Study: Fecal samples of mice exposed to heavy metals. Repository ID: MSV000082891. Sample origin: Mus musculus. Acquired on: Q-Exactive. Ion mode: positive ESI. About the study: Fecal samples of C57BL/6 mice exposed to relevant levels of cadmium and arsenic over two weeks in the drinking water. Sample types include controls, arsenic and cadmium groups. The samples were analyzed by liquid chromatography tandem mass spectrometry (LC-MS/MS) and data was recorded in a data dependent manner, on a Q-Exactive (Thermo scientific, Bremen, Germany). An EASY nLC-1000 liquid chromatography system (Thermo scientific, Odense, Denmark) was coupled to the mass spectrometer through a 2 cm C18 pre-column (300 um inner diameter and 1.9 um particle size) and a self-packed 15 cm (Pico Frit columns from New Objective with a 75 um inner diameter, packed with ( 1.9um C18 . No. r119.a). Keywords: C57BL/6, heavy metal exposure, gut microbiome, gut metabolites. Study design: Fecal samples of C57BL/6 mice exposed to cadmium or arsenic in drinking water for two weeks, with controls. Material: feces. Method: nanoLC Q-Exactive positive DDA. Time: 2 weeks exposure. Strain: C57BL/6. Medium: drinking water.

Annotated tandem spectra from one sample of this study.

{"title": 1, "precursor_mz": 316.1663, "charge_state": "1+", "rt_sec": 793, "mz": [81.0706, 86.0972, 127.1235, 130.0655, 134.0605, 146.0605, 155.1183, 157.0765, 158.0604, 171.1133, 175.0872, 183.1135, 185.0715, 195.1144, 229.1342, 243.1499, 270.1608, 271.1425, 288.1713, 289.1554, 298.1559, 316.1655], "intensity": [5, 21, 5, 30, 12, 16, 22, 28, 9, 43, 38, 19, 9, 5, 9, 20, 48, 5, 5, 5, 100, 11], "label": ["", "C5H12N+", "C7H15N2+ (C10H7NO3 lost)", "C9H8N+ (C8H14N2O3 lost)", "C8H8NO+ (C9H14N2O2 lost)", "C9H8NO+ (C8H14N2O2 lost)", "C8H15N2O+ (C9H7NO2 lost)", "C10H9N2+ (C7H13NO3 lost)", "C10H8NO+ (C7H14N2O2 lost)", "C8H15N2O2+ (C9H7NO lost)", "C10H11N2O+ (C7H11NO2 lost)", "C9H15N2O2+ (C8H7NO lost)", "C11H9N2O+ (C6H13NO2 lost)", "C10H15N2O2+ (C7H7NO lost)", "", "C15H19N2O+ (C2H3NO2 lost)", "C16H20N3O+ (CH2O2 lost)", "", "C16H22N3O2+ (CO lost)", "", "C17H20N3O2+ (H2O lost)", "C17H22N3O3+ (precursor)"]}
C17H21N3O3, [M+H]+, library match (level 2). SMILES CC(C)CC1NC(=O)C2CC3(O)c4ccccc4NC3N2C1=O Isomers are not excluded.

{"title": 2, "precursor_mz": 165.1277, "charge_state": "1+", "rt_sec": 793, "mz": [67.0552, 79.0550, 81.0707, 91.0549, 93.0706, 95.0499, 95.0862, 105.0705, 107.0862, 109.0655, 109.1018, 119.0861, 121.1017, 123.0446, 123.0810, 123.1173, 137.0604, 137.0965, 147.0445, 147.0809, 147.1173, 165.1279], "intensity": [29, 12, 37, 19, 39, 28, 32, 45, 47, 15, 74, 57, 56, 14, 37, 15, 11, 100, 12, 30, 88, 89], "label": ["C5H7+ (C6H10O lost)", "C6H7+ (C5H10O lost)", "C6H9+ (C5H8O lost)", "C7H7+ (C4H10O lost)", "C7H9+ (C4H8O lost)", "C6H7O+ (C5H10 lost)", "C7H11+ (C4H6O lost)", "C8H9+ (C3H8O lost)", "C8H11+ (C3H6O lost)", "C7H9O+ (C4H8 lost)", "C8H13+ (C3H4O lost)", "C9H11+ (C2H6O lost)", "C9H13+ (C2H4O lost)", "", "C8H11O+ (C3H6 lost)", "C9H15+ (C2H2O lost)", "", "C9H13O+ (C2H4 lost)", "", "", "C11H15+ (H2O lost)", "C11H17O+ (precursor)"]}
Level 4: C11H17O+.

{"title": 3, "precursor_mz": 220.0972, "charge_state": "1+", "rt_sec": 793, "mz": [118.0657, 130.0657, 132.0813, 144.0813, 145.0893, 146.0605, 146.0970, 156.0813, 158.0969, 174.0920, 184.0764, 202.0870, 220.0974], "intensity": [7, 6, 23, 100, 18, 13, 6, 23, 10, 47, 30, 57, 41], "label": ["C8H8N+ (C4H6O3 lost)", "C9H8N+ (C3H6O3 lost)", "C9H10N+ (C3H4O3 lost)", "C10H10N+ (C2H4O3 lost)", "C10H11N+•", "C9H8NO+ (C3H6O2 lost)", "C10H12N+ (C2H2O3 lost)", "C11H10N+ (CH2O2 + H2O lost)", "C11H12N+ (CH2O3 lost)", "C11H12NO+ (CH2O2 lost)", "C12H10NO+ (2 H2O lost)", "C12H12NO2+ (H2O lost)", "C12H14NO3+ (precursor)"]}
Formula C12H13NO3, ion [M+H]+. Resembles 2-hydroxy-3-(1H-indol-3-yl)butanoic acid (CC(c1c[nH]c2ccccc12)C(O)C(=O)O) but not peak for peak; possibly an isomer.

{"title": 4, "precursor_mz": 325.1513, "charge_state": "1+", "rt_sec": 794, "mz": [70.0661, 81.0707, 86.0973, 93.0706, 112.0763, 116.0712, 133.1015, 158.0817, 168.0773, 220.1086, 247.1193, 248.1037, 265.1304, 283.1411, 307.1412, 325.1517], "intensity": [19, 5, 5, 4, 7, 27, 5, 16, 9, 100, 10, 13, 41, 6, 24, 24], "label": ["C4H8N+", "C6H9+", "C5H12N+", "C7H9+", "C6H10NO+", "C5H10NO2+", "C10H13+ (C4H8N4O5 lost)", "C7H12NO3+ (C7H9N3O2 lost)", "C7H10N3O2+ (C7H11NO3 lost)", "C11H14N3O2+ (C3H7NO3 lost)", "C12H15N4O2+ (C2H6O3 lost)", "C12H14N3O3+ (C2H7NO2 lost)", "C12H17N4O3+ (C2H4O2 lost)", "C12H19N4O4+ (C2H2O lost)", "C14H19N4O4+ (H2O lost)", "C14H21N4O5+ (precursor)"]}
C14H21N4O5+; most likely C14H20N4O5 as [M+H]+. No structure assigned. Likely class: Carboxylic acids and derivatives. Confidence 0.95.

{"title": 5, "precursor_mz": 321.1813, "charge_state": "1+", "rt_sec": 795, "mz": [55.0552, 83.0863, 108.0814, 126.0918, 136.0762, 150.0918, 168.1023, 178.0867, 196.0976, 233.1656, 261.1610, 275.1763, 303.1711], "intensity": [5, 13, 43, 43, 11, 80, 100, 69, 23, 7, 5, 30, 9], "label": ["C4H7+", "C6H11+", "C7H10N+", "C7H12NO+ (C10H13NO3 lost)", "C8H10NO+ (C9H15NO3 lost)", "C9H12NO+ (C8H13NO3 lost)", "C9H14NO2+ (C8H11NO2 lost)", "C10H12NO2+ (C7H13NO2 lost)", "C10H14NO3+ (C7H11NO lost)", "C14H21N2O+ (C3H4O3 lost)", "C15H21N2O2+ (C2H4O2 lost)", "C16H23N2O2+ (CH2O2 lost)", "C17H23N2O3+ (H2O lost)"]}
C17H25N2O4+; most likely C17H24N2O4 as [M+H]+. No structure assigned. Confidence 0.92.

{"title": 6, "precursor_mz": 213.0762, "charge_state": "1+", "rt_sec": 795, "mz": [81.0707, 93.0706, 95.0863, 97.0655, 107.0862, 109.0654, 111.0810, 121.1017, 135.1173, 138.0680, 149.0967, 149.1331, 154.0629, 169.0865, 195.0659, 195.1022], "intensity": [6, 5, 4, 5, 6, 6, 4, 8, 8, 10, 5, 5, 100, 17, 4, 5], "label": ["", "", "", "", "", "C7H9O+ (C3H4O4 lost)", "", "", "", "C8H10O2+•", "", "", "C8H10O3+•", "C9H13O3+ (CO2 lost)", "C10H11O4+ (H2O lost)", ""]}
[M+H]+ of C10H12O5. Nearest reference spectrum 3,4,5-Trimethoxybenzoic acid, COc1cc(C(=O)O)cc(OC)c1OC; the fit is partial, so an isomer is as likely. Class: Benzenoids > Benzene and substituted derivatives.

{"title": 7, "precursor_mz": 191.1281, "charge_state": "1+", "rt_sec": 796, "mz": [57.0345, 71.0864, 99.0811, 117.0916, 163.1122, 173.1179, 174.0557], "intensity": [7, 100, 87, 16, 5, 27, 4], "label": ["C3H5O+ (C6H14O3 lost)", "C5H11+ (C4H8O4 lost)", "C6H11O+ (C3H8O3 lost)", "C6H13O2+ (C3H6O2 lost)", "", "C9H17O3+ (H2O lost)", ""]}
C9H19O4+; most likely C9H18O4 as [M+H]+. No structure assigned. Confidence 0.99.
Structure candidates for C9H18O4 [M+H]+, most likely first: [(2R)-2,3-dihydroxypropyl] hexanoate, CCCCCC(=O)OCC(O)CO, p=49% | something else, p=51%

{"title": 8, "precursor_mz": 319.2273, "charge_state": "1+", "rt_sec": 798, "mz": [81.0707, 95.0863, 109.1018, 121.1018, 135.1174, 137.0966, 139.0759, 145.1018, 148.0762, 159.1174, 166.0869, 201.1646, 219.1751, 227.1802, 229.1595, 237.1857, 247.1701, 255.2116, 265.1803, 273.2223, 301.2173, 319.2280], "intensity": [42, 52, 66, 21, 25, 14, 21, 19, 20, 16, 21, 50, 29, 17, 19, 33, 57, 100, 26, 69, 67, 33], "label": ["C6H9+", "C7H11+", "C8H13+", "C9H13+ (C11H18O3 lost)", "C10H15+ (C10H16O3 lost)", "C9H13O+ (C11H18O2 lost)", "C8H11O2+ (C12H20O lost)", "C11H13+ (C9H18O3 lost)", "", "C12H15+ (C8H16O3 lost)", "", "C15H21+ (C5H10O3 lost)", "C15H23O+ (C5H8O2 lost)", "C17H23+ (C3H8O3 lost)", "C16H21O+ (C4H10O2 lost)", "C15H25O2+ (C5H6O lost)", "C16H23O2+ (C4H8O lost)", "C19H27+ (CH2O2 + H2O lost)", "C16H25O3+ (C4H6 lost)", "C19H29O+ (CH2O2 lost)", "C20H29O2+ (H2O lost)", "C20H31O3+ (precursor)"]}
Ion formula C20H31O3+; adduct and structure open. Confidence 1.00.

{"title": 9, "precursor_mz": 325.2128, "charge_state": "1+", "rt_sec": 798, "mz": [81.0708, 82.0659, 84.0816, 93.0707, 95.0863, 98.0608, 116.0713, 124.0763, 126.0919, 130.0868, 133.1014, 154.1232, 168.1389, 219.1863, 220.1093, 220.1702, 237.1968, 265.1301, 279.2077, 283.2026, 307.1411, 325.2133], "intensity": [5, 60, 52, 5, 5, 11, 5, 5, 31, 7, 4, 5, 8, 26, 20, 100, 59, 8, 33, 19, 5, 9], "label": ["C6H9+", "C5H8N+", "C5H10N+", "C7H9+", "C7H11+", "C5H8NO+", "C5H10NO2+", "C7H10NO+", "C7H12NO+ (C10H17NO3 lost)", "C6H12NO2+ (C11H17NO2 lost)", "C10H13+ (C7H16N2O4 lost)", "C9H16NO+ (C8H13NO3 lost)", "C10H18NO+ (C7H11NO3 lost)", "C14H23N2+ (C3H6O4 lost)", "", "C14H22NO+ (C3H7NO3 lost)", "C14H25N2O+ (C3H4O3 lost)", "", "C16H27N2O2+ (CH2O2 lost)", "C15H27N2O3+ (C2H2O lost)", "", "C17H29N2O4+ (precursor)"]}
Ion formula C17H29N2O4+; adduct and structure open. Likely class: Carboxylic acids and derivatives. Confidence 0.94.

{"title": 10, "precursor_mz": 311.1972, "charge_state": "1+", "rt_sec": 799, "mz": [57.0709, 67.0552, 70.0660, 81.0707, 85.0656, 93.0706, 95.0863, 97.1019, 99.0812, 107.0863, 109.1018, 119.0862, 121.1018, 123.0810, 125.0967, 133.1018, 147.1174, 168.1388, 173.1329, 196.1340, 275.2015, 293.2120], "intensity": [6, 8, 100, 10, 10, 7, 8, 5, 6, 7, 7, 4, 8, 5, 10, 5, 5, 69, 4, 33, 15, 6], "label": ["C4H9+", "C5H7+", "C4H8N+", "C6H9+", "C5H9O+", "C7H9+", "C7H11+", "C7H13+", "C6H11O+", "C8H11+", "C8H13+", "C9H11+ (C7H16N2O4 lost)", "C9H13+ (C7H14N2O4 lost)", "C8H11O+ (C8H16N2O3 lost)", "C8H13O+ (C8H14N2O3 lost)", "C10H13+ (C6H14N2O4 lost)", "C11H15+ (C5H12N2O4 lost)", "C10H18NO+ (C6H9NO3 lost)", "C13H17+ (C3H10N2O4 lost)", "C11H18NO2+ (C5H9NO2 lost)", "", ""]}
C16H27N2O4+; most likely C16H26N2O4 as [M+H]+. No structure assigned. Confidence 0.95.
Structure candidates for C16H26N2O4 [M+H]+, most likely first: CCCCCC(=O)N1CCCC1C(=O)N1CCCC1C(=O)O (in silico), p=16% | something else, p=84%

{"title": 11, "precursor_mz": 227.1757, "charge_state": "1+", "rt_sec": 800, "mz": [86.0972, 93.0706, 107.0862, 111.0447, 111.0810, 114.0920, 121.1018, 123.0810, 135.1174, 145.1017, 149.0966, 153.1279, 154.1595, 163.1123, 169.0865, 173.0969, 181.1228, 182.1547, 191.1075, 199.1814, 209.1180, 227.1761], "intensity": [100, 8, 10, 35, 12, 9, 27, 18, 13, 12, 12, 17, 26, 40, 22, 8, 34, 25, 26, 32, 14, 69], "label": ["C5H12N+ (C7H11NO2 lost)", "C7H9+ (C5H14N2O2 lost)", "C8H11+ (C4H12N2O2 lost)", "C6H7O2+ (C6H16N2 lost)", "C7H11O+ (C5H12N2O lost)", "C6H12NO+ (C6H11NO lost)", "C9H13+ (C3H10N2O2 lost)", "C8H11O+ (C4H12N2O lost)", "C10H15+ (C2H8N2O2 lost)", "C11H13+ (CH10N2O2 lost)", "C10H13O+ (C2H10N2O lost)", "C10H17O+ (C2H6N2O lost)", "C10H20N+ (C2H3NO2 lost)", "C11H15O+ (CH8N2O lost)", "", "", "C11H17O2+ (CH6N2 lost)", "C11H20NO+ (CH3NO lost)", "", "C11H23N2O+ (CO lost)", "", "C12H23N2O2+ (precursor)"]}
C12H23N2O2+; most likely C12H22N2O2 as [M+H]+. No structure assigned. Likely class: Carboxylic acids and derivatives. Confidence 0.94.
Structure candidates for C12H22N2O2 [M+H]+, most likely first: Cyclo(L-leucyl-leucyl), CC(C)CC1NC(=O)C(CC(C)C)NC1=O, p=10% | cyclo(L-isoleucyl-isoleucyl), CCC(C)C1NC(=O)C(C(C)CC)NC1=O, p=5% | Cyclo-(Leu-Ile), CCC(C)C1N=C(O)C(CC(C)C)N=C1O, p=4% | something else, p=81%

{"title": 12, "precursor_mz": 281.1025, "charge_state": "1+", "rt_sec": 800, "mz": [129.0703, 131.0860, 141.0702, 144.0573, 145.0652, 157.0652, 159.0809, 169.0764, 173.0602, 175.0758, 185.0602, 187.0759, 189.0917, 203.0709, 204.0787, 213.0542, 217.0864, 231.0656, 233.0813, 235.0606, 245.0815, 263.0920], "intensity": [6, 30, 5, 10, 9, 14, 51, 6, 23, 5, 15, 30, 5, 20, 41, 7, 33, 24, 19, 18, 16, 100], "label": ["C10H9+ (C4H8O6 lost)", "C10H11+ (C4H6O6 lost)", "C11H9+ (C3H8O6 lost)", "", "C10H9O+ (C4H8O5 lost)", "C11H9O+ (C3H8O5 lost)", "C11H11O+ (C3H6O5 lost)", "", "C11H9O2+ (C3H8O4 lost)", "C11H11O2+ (C3H6O4 lost)", "C12H9O2+ (C2H8O4 lost)", "C12H11O2+ (C2H6O4 lost)", "C12H13O2+ (C2H4O4 lost)", "C12H11O3+ (C2H6O3 lost)", "C12H12O3+•", "", "C13H13O3+ (CH2O2 + H2O lost)", "C13H11O4+ (CH6O2 lost)", "C13H13O4+ (CH4O2 lost)", "C12H11O5+ (C2H6O lost)", "C14H13O4+ (2 H2O lost)", "C14H15O5+ (H2O lost)"]}
C14H17O6+; most likely C14H16O6 as [M+H]+. No structure assigned. Confidence 0.84.

{"title": 13, "precursor_mz": 218.1391, "charge_state": "1+", "rt_sec": 800, "mz": [69.0708, 81.0708, 95.0863, 99.0812, 109.1018, 111.0448, 112.0482, 119.0862, 121.1018, 125.0603, 137.0966, 155.1072, 156.0740, 165.0916, 174.0847, 183.1023, 189.0915, 201.1127], "intensity": [5, 4, 11, 5, 32, 6, 4, 5, 6, 8, 89, 72, 7, 100, 12, 39, 6, 28], "label": ["C5H9+ (C5H11NO4 lost)", "C6H9+ (C4H11NO4 lost)", "C7H11+ (C3H9NO4 lost)", "C6H11O+ (C4H9NO3 lost)", "C8H13+ (C2H7NO4 lost)", "C6H7O2+ (C4H13NO2 lost)", "", "C9H11+ (CH9NO4 lost)", "C9H13+ (CH7NO4 lost)", "C7H9O2+ (C3H11NO2 lost)", "C9H13O+ (CH7NO3 lost)", "C9H15O2+ (CH5NO2 lost)", "", "C10H13O2+ (2 H2O + NH3 lost)", "", "C10H15O3+ (H2O + NH3 lost)", "", "C10H17O4+ (NH3 lost)"]}
Ion formula C10H20NO4+; adduct and structure open. Confidence 1.00.

{"title": 14, "precursor_mz": 229.1075, "charge_state": "1+", "rt_sec": 801, "mz": [81.0707, 95.0863, 99.0812, 105.0706, 107.0862, 109.0654, 111.0447, 121.1017, 123.0810, 123.1174, 127.0760, 133.1017, 141.0915, 147.1173, 165.1280, 169.0865, 175.1125, 193.1231, 211.1337], "intensity": [18, 5, 4, 4, 5, 100, 10, 4, 21, 13, 5, 8, 6, 22, 18, 49, 6, 10, 4], "label": ["C6H9+ (C5H8O5 lost)", "C7H11+ (C4H6O5 lost)", "C6H11O+ (C5H6O4 lost)", "C8H9+ (C3H8O5 lost)", "C8H11+ (C3H6O5 lost)", "C7H9O+ (C4H8O4 lost)", "C6H7O2+ (C5H10O3 lost)", "C9H13+ (C2H4O5 lost)", "C8H11O+ (C3H6O4 lost)", "C9H15+ (C2H2O5 lost)", "C7H11O2+ (C4H6O3 lost)", "C10H13+ (CH4O5 lost)", "C8H13O2+ (C3H4O3 lost)", "", "", "C9H13O3+ (C2H4O2 lost)", "", "", ""]}
C11H17O5+; most likely C11H16O5 as [M+H]+. No structure assigned. Confidence 0.93.

{"title": 15, "precursor_mz": 305.1502, "charge_state": "1+", "rt_sec": 801, "mz": [69.0708, 81.0708, 86.0972, 93.0707, 95.0863, 109.1018, 121.1018, 123.1174, 135.1174, 146.0605, 174.0556, 191.0823, 195.1387, 241.1345, 259.1450], "intensity": [6, 12, 100, 4, 10, 8, 4, 4, 6, 71, 36, 10, 6, 7, 58], "label": ["C5H9+", "C6H9+", "C5H12N+", "C7H9+", "C7H11+", "C8H13+ (C8H8N2O4 lost)", "C9H13+ (C7H8N2O4 lost)", "C9H15+ (C7H6N2O4 lost)", "C10H15+ (C6H6N2O4 lost)", "C9H8NO+ (C7H13NO3 lost)", "C10H8NO2+ (C6H13NO2 lost)", "C10H11N2O2+ (C6H10O2 lost)", "C12H19O2+ (C4H2N2O2 lost)", "C15H17N2O+ (CH2O2 + H2O lost)", "C15H19N2O2+ (CH2O2 lost)"]}
C16H21N2O4+; most likely C16H20N2O4 as [M+H]+. No structure assigned. Confidence 0.97.
Structure candidates for C16H20N2O4 [M+H]+, most likely first: CCC(C)C(NC(=O)CC1C(=O)Nc2ccccc21)C(=O)O (in silico), p=12% | something else, p=88%

{"title": 16, "precursor_mz": 263.0920, "charge_state": "1+", "rt_sec": 801, "mz": [93.0706, 95.0862, 123.0809, 129.0705, 131.0861, 139.0759, 144.0574, 157.0651, 159.0810, 173.0604, 185.0605, 185.0968, 187.0760, 203.0708, 204.0788, 217.0850, 217.1206, 231.0658, 235.0607, 245.0813, 245.1180, 263.0923], "intensity": [25, 17, 29, 16, 58, 19, 18, 28, 74, 14, 29, 25, 44, 33, 61, 46, 23, 35, 22, 19, 20, 100], "label": ["C7H9+ (C7H6O5 lost)", "C7H11+ (C7H4O5 lost)", "C8H11O+ (C6H4O4 lost)", "C10H9+ (C4H6O5 lost)", "C10H11+ (C4H4O5 lost)", "C8H11O2+ (C6H4O3 lost)", "C10H8O+•", "C11H9O+ (C3H6O4 lost)", "C11H11O+ (C3H4O4 lost)", "C11H9O2+ (C3H6O3 lost)", "C12H9O2+ (C2H6O3 lost)", "C13H13O+ (CH2O4 lost)", "C12H11O2+ (C2H4O3 lost)", "C12H11O3+ (C2H4O2 lost)", "C12H12O3+•", "", "", "C13H11O4+ (CH4O lost)", "C12H11O5+ (C2H4 lost)", "C14H13O4+ (H2O lost)", "", "C14H15O5+ (precursor)"]}
Level 4: C14H15O5+. May be an in-source fragment of 12.

{"title": 17, "precursor_mz": 156.1386, "charge_state": "1+", "rt_sec": 801, "mz": [55.0553, 67.0552, 69.0708, 71.0500, 81.0707, 82.0741, 86.0972, 93.0706, 95.0863, 96.0896, 97.0655, 97.1019, 109.1018, 110.1051, 111.0810, 121.1018, 139.1121], "intensity": [4, 6, 24, 7, 7, 5, 100, 8, 9, 5, 10, 5, 4, 12, 6, 5, 6], "label": ["C4H7+ (C5H11NO lost)", "C5H7+ (C4H11NO lost)", "C5H9+ (C4H9NO lost)", "C4H7O+ (C5H11N lost)", "C6H9+ (C3H9NO lost)", "", "C5H12N+ (C4H6O lost)", "C7H9+ (C2H9NO lost)", "C7H11+ (C2H7NO lost)", "", "C6H9O+ (C3H9N lost)", "C7H13+ (C2H5NO lost)", "C8H13+ (CH5NO lost)", "", "C7H11O+ (C2H7N lost)", "C9H13+ (H2O + NH3 lost)", "C9H15O+ (NH3 lost)"]}
Ion formula C9H18NO+; adduct and structure open. Confidence 0.99.

{"title": 18, "precursor_mz": 291.1958, "charge_state": "1+", "rt_sec": 802, "mz": [71.0501, 79.0552, 81.0708, 93.0707, 95.0863, 105.0706, 107.0863, 109.0655, 119.0862, 121.0655, 121.1019, 123.0811, 131.0862, 133.1018, 145.1018, 149.0967, 159.1175, 175.1124, 203.1438, 219.1388, 273.1860, 291.1968], "intensity": [22, 13, 26, 17, 17, 19, 15, 29, 15, 15, 16, 43, 18, 13, 22, 100, 15, 14, 16, 26, 35, 61], "label": ["", "C6H7+", "C6H9+", "C7H9+ (C11H18O3 lost)", "C7H11+ (C11H16O3 lost)", "C8H9+ (C10H18O3 lost)", "C8H11+ (C10H16O3 lost)", "C7H9O+ (C11H18O2 lost)", "C9H11+ (C9H16O3 lost)", "C8H9O+ (C10H18O2 lost)", "C9H13+ (C9H14O3 lost)", "C8H11O+ (C10H16O2 lost)", "C10H11+ (C8H16O3 lost)", "C10H13+ (C8H14O3 lost)", "C11H13+ (C7H14O3 lost)", "C10H13O+ (C8H14O2 lost)", "C12H15+ (C6H12O3 lost)", "C12H15O+ (C6H12O2 lost)", "", "C14H19O2+ (C4H8O lost)", "C18H25O2+ (H2O lost)", "C18H27O3+ (precursor)"]}
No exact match. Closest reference: 8-[3-oxo-2-[(E)-pent-2-enyl]cyclopenten-1-yl]octanoic acid, CCC=CCC1=C(CCCCCCCC(=O)O)CCC1=O ([M+H]+ 293.2111), shifted by -2.0157 (-H2). 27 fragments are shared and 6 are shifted. So [M+H]+ of C18H26O3. The link is tentative.

{"title": 19, "precursor_mz": 215.1281, "charge_state": "1+", "rt_sec": 802, "mz": [69.0344, 69.0709, 81.0708, 83.0863, 95.0863, 97.0655, 109.0655, 109.1018, 111.0811, 121.0290, 123.0811, 123.1175, 127.1123, 133.1016, 137.0967, 151.1123, 155.1073, 169.1226, 179.1073, 180.0688, 197.1179, 215.1283], "intensity": [34, 16, 27, 14, 32, 22, 21, 55, 60, 45, 23, 18, 16, 32, 26, 88, 21, 26, 100, 30, 39, 23], "label": ["C4H5O+ (C7H14O3 lost)", "C5H9+ (C6H10O4 lost)", "C6H9+ (C5H10O4 lost)", "C6H11+ (C5H8O4 lost)", "C7H11+ (C4H8O4 lost)", "C6H9O+ (C5H10O3 lost)", "C7H9O+ (C4H10O3 lost)", "C8H13+ (C3H6O4 lost)", "C7H11O+ (C4H8O3 lost)", "", "C8H11O+ (C3H8O3 lost)", "C9H15+ (C2H4O4 lost)", "C8H15O+ (C3H4O3 lost)", "C10H13+ (CH6O4 lost)", "C9H13O+ (C2H6O3 lost)", "C10H15O+ (CH2O2 + H2O lost)", "C9H15O2+ (C2H4O2 lost)", "C10H17O2+ (CH2O2 lost)", "C11H15O2+ (2 H2O lost)", "", "C11H17O3+ (H2O lost)", "C11H19O4+ (precursor)"]}
C11H19O4+; most likely C11H18O4 as [M+H]+. No structure assigned. Confidence 0.97.

{"title": 20, "precursor_mz": 423.2752, "charge_state": "1+", "rt_sec": 803, "mz": [81.0708, 93.0706, 95.0863, 121.1017, 145.1018, 147.1173, 159.1174, 185.1334, 197.1336, 211.1489, 223.1490, 227.1435, 229.1590, 243.1387, 305.2273, 315.2119, 323.2381, 333.2226, 341.2487, 351.2329, 369.2435, 387.2561], "intensity": [10, 10, 19, 15, 13, 12, 12, 11, 11, 18, 12, 14, 11, 19, 52, 10, 73, 28, 29, 100, 61, 15], "label": ["", "C7H9+", "C7H11+", "C9H13+", "C11H13+", "C11H15+", "C12H15+", "C14H17+", "C15H17+", "C16H19+", "C17H19+", "C16H19O+ (C8H20O5 lost)", "C16H21O+ (C8H18O5 lost)", "", "C23H29+ (CH10O6 lost)", "", "C23H31O+ (CH8O5 lost)", "C24H29O+ (H10O5 lost)", "C23H33O2+ (CH6O4 lost)", "C24H31O2+ (H8O4 lost)", "C24H33O3+ (3 H2O lost)", "C24H35O4+ (2 H2O lost)"]}
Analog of 3a-7,12-diketo-cholanic-acid (CC(CCC(=O)O)C1CCC2C3C(=O)CC4CC(O)CCC4(C)C3CC(=O)C12C); mass difference +18.0106, +H2O. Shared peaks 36, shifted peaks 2. Ion formula C24H39O6+. Likely change: water added: a hydrated form, or a less dehydrated ion of the same compound. The link is tentative.

{"title": 21, "precursor_mz": 241.1803, "charge_state": "1+", "rt_sec": 804, "mz": [67.0551, 81.0707, 93.0706, 95.0862, 105.0705, 107.0862, 109.1017, 119.0860, 121.1017, 123.0810, 135.0809, 145.1016, 149.1330, 159.1173, 161.1329, 163.1122, 167.0708, 177.1279, 187.1124, 187.1487, 205.1229, 223.1335], "intensity": [8, 15, 7, 31, 14, 12, 10, 79, 18, 24, 6, 9, 6, 100, 21, 9, 27, 34, 7, 14, 47, 31], "label": ["C5H7+ (C9H18O3 lost)", "C6H9+ (C8H16O3 lost)", "C7H9+ (C7H16O3 lost)", "C7H11+ (C7H14O3 lost)", "C8H9+ (C6H16O3 lost)", "C8H11+ (C6H14O3 lost)", "C8H13+ (C6H12O3 lost)", "C9H11+ (C5H14O3 lost)", "C9H13+ (C5H12O3 lost)", "C8H11O+ (C6H14O2 lost)", "", "C11H13+ (C3H12O3 lost)", "C11H17+ (C3H8O3 lost)", "C12H15+ (C2H10O3 lost)", "C12H17+ (C2H8O3 lost)", "C11H15O+ (C3H10O2 lost)", "", "C12H17O+ (C2H8O2 lost)", "", "C14H19+ (3 H2O lost)", "", ""]}
Ion formula C14H25O3+; adduct and structure open. Confidence 0.99.

{"title": 22, "precursor_mz": 212.1286, "charge_state": "1+", "rt_sec": 804, "mz": [69.0709, 70.0661, 81.0708, 83.0864, 93.0708, 95.0863, 97.0656, 107.0862, 116.0712, 119.0861, 120.0897, 121.1018, 126.0919, 133.1017, 134.1051, 135.1174, 137.0600, 149.0967, 166.1226, 175.1489, 176.1522, 212.1285], "intensity": [11, 33, 20, 12, 16, 19, 100, 16, 21, 35, 13, 18, 14, 59, 28, 22, 12, 37, 25, 62, 51, 29], "label": ["C5H9+ (C6H9NO3 lost)", "C4H8N+ (C7H10O3 lost)", "C6H9+ (C5H9NO3 lost)", "C6H11+ (C5H7NO3 lost)", "C7H9+ (C4H9NO3 lost)", "C7H11+ (C4H7NO3 lost)", "C6H9O+ (C5H9NO2 lost)", "C8H11+ (C3H7NO3 lost)", "C5H10NO2+ (C6H8O lost)", "C9H11+ (C2H7NO3 lost)", "", "C9H13+ (C2H5NO3 lost)", "C7H12NO+ (C4H6O2 lost)", "C10H13+ (CH5NO3 lost)", "", "C10H15+ (CH3NO3 lost)", "C8H9O2+ (C3H9NO lost)", "C10H13O+ (CH5NO2 lost)", "C10H16NO+ (CH2O2 lost)", "", "", "C11H18NO3+ (precursor)"]}
C11H18NO3+; most likely C11H17NO3 as [M+H]+. No structure assigned. Confidence 0.95.
Structure candidates for C11H17NO3 [M+H]+, most likely first: CCCC=CC(=O)N1CCCC1C(=O)O (in silico), p=8% | 1-[(E)-4-methylpent-2-enoyl]pyrrolidine-2-carboxylic acid, CC(C)C=CC(=O)N1CCCC1C(=O)O, p=3% | something else, p=89%

{"title": 23, "precursor_mz": 233.1178, "charge_state": "1+", "rt_sec": 804, "mz": [67.0553, 81.0707, 95.0863, 105.0706, 107.0861, 109.1019, 119.0862, 123.1177, 131.0498, 131.0861, 133.1018, 137.1331, 145.1017, 159.1174, 161.1331, 163.1123, 173.0968, 173.1329, 187.1125, 187.1487, 215.1072, 233.1179], "intensity": [24, 79, 87, 61, 30, 49, 25, 28, 39, 27, 31, 52, 64, 30, 28, 100, 88, 22, 41, 25, 31, 27], "label": ["C5H7+ (C9H10O3 lost)", "C6H9+ (C8H8O3 lost)", "C7H11+ (C7H6O3 lost)", "C8H9+ (C6H8O3 lost)", "C8H11+ (C6H6O3 lost)", "C8H13+ (C6H4O3 lost)", "C9H11+ (C5H6O3 lost)", "", "C9H7O+ (C5H10O2 lost)", "C10H11+ (C4H6O3 lost)", "C10H13+ (C4H4O3 lost)", "", "C11H13+ (C3H4O3 lost)", "C12H15+ (C2H2O3 lost)", "C12H17+ (C2O3 lost)", "C11H15O+ (C3H2O2 lost)", "C12H13O+ (C2H4O2 lost)", "", "C13H15O+ (CH2O2 lost)", "", "C14H15O2+ (H2O lost)", "C14H17O3+ (precursor)"]}
Ion formula C14H17O3+; adduct and structure open. Confidence 0.99.

{"title": 24, "precursor_mz": 366.2285, "charge_state": "1+", "rt_sec": 805, "mz": [81.0708, 86.0972, 93.0705, 95.0863, 105.0704, 107.0862, 109.1018, 119.0860, 121.1018, 133.0651, 166.1231, 176.1077, 180.1017, 194.1184, 284.2025, 290.1755, 302.2135, 312.1983, 330.2077, 348.2198, 348.2663, 366.2309], "intensity": [9, 11, 12, 9, 12, 17, 10, 7, 7, 10, 33, 26, 9, 100, 18, 14, 13, 8, 63, 42, 9, 81], "label": ["C6H9+", "C5H12N+", "C7H9+", "C7H11+", "C8H9+", "C8H11+", "C8H13+", "C9H11+", "C9H13+", "C9H9O+", "C10H16NO+", "C11H14NO+ (C9H18O4 lost)", "", "C11H16NO2+ (C9H16O3 lost)", "C19H26NO+ (CH6O4 lost)", "C17H24NO3+ (C3H8O2 lost)", "C19H28NO2+ (CH2O2 + H2O lost)", "C20H26NO2+ (3 H2O lost)", "C20H28NO3+ (2 H2O lost)", "C20H30NO4+ (H2O lost)", "", "C20H32NO5+ (precursor)"]}
Ion formula C20H32NO5+; adduct and structure open. Confidence 0.99.

{"title": 25, "precursor_mz": 137.0600, "charge_state": "1+", "rt_sec": 805, "mz": [66.0474, 67.0552, 69.0708, 74.9536, 79.0551, 81.0345, 81.0707, 90.9486, 91.0550, 93.0707, 94.0421, 95.0499, 95.0863, 105.0456, 107.0497, 109.0655, 109.1018, 118.9430, 119.0497, 119.0861, 122.0368, 137.0602], "intensity": [1, 6, 1, 1, 3, 1, 15, 2, 9, 9, 5, 3, 11, 1, 1, 6, 6, 1, 2, 2, 13, 100], "label": ["", "C5H7+ (C3H2O2 lost)", "", "", "C6H7+ (C2H2O2 lost)", "C5H5O+ (C3H4O lost)", "C6H9+ (C2O2 lost)", "", "C7H7+ (CH2O2 lost)", "C7H9+ (CO2 lost)", "C6H6O+•", "C6H7O+ (C2H2O lost)", "", "", "C7H7O+ (CH2O lost)", "C7H9O+ (CO lost)", "", "", "C8H7O+ (H2O lost)", "", "C7H6O2+•", "C8H9O2+ (precursor)"]}
Ion formula C8H9O2+; adduct and structure open. Confidence 1.00.
